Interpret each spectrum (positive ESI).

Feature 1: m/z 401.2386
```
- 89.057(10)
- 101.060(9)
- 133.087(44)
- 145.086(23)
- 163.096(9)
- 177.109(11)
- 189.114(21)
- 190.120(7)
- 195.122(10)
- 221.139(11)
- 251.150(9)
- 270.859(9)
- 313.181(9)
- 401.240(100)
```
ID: C17H37O10+; most likely C17H36O10 as [M+H]+. No structure assigned. Estimated probability 0.92. Observed at 142 s.

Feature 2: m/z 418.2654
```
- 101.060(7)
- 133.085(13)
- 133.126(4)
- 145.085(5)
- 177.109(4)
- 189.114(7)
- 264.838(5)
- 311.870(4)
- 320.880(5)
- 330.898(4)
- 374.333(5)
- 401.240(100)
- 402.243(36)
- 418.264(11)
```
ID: The ion is C17H40NO10+. Another ion of the same compound would help confirm this. Estimated probability 0.96. Observed at 142 s.

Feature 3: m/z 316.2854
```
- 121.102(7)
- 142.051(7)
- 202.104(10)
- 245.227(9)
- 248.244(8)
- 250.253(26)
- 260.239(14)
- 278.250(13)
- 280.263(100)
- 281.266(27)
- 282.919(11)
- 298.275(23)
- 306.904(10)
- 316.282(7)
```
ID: The ion is C18H38NO3+. Estimated probability 0.90. Observed at 287 s.

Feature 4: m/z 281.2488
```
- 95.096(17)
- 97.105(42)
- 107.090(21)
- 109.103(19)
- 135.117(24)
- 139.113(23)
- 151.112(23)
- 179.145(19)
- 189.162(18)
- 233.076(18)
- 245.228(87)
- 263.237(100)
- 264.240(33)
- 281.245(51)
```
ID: The ion is C18H33O2+. Estimated probability 0.98. Observed at 439 s.

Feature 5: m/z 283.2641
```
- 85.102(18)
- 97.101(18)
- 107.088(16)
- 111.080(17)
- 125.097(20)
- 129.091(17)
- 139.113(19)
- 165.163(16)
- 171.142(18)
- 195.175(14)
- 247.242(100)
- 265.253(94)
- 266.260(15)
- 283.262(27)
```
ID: The ion is C18H35O2+. Estimated probability 1.00. Observed at 464 s.

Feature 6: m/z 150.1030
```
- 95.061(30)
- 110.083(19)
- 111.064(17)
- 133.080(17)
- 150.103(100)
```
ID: C8H12N3+; most likely C8H11N3 as [M+H]+. No structure assigned. Estimated probability 0.92. Observed at 597 s.
Chance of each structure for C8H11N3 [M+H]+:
  4-N-cyclopropylpyridine-3,4-diamine, Nc1cnccc1NC1CC1, p=15%
  3,5,11-triazatricyclo[6.2.1.02,6]undeca-2(6),3-diene, c1nc2c([nH]1)CC1CCC2N1, p=6%
  5-methyl-5,6,7,8-tetrahydropyrido[3,4-b]pyrazine, CC1NCCc2nccnc21, p=5%
  none of these, p=74%

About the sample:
Source: Homo sapiens
Instrument: maXis
Study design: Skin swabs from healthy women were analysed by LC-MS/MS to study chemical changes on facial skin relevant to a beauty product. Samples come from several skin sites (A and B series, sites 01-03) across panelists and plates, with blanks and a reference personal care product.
Method: C18 reverse phase, ESI positive, maXis
Material: facial skin swab
Extract: ethanol-water 1:1
Clinical group: healthy
Study: Shiseido skin samples
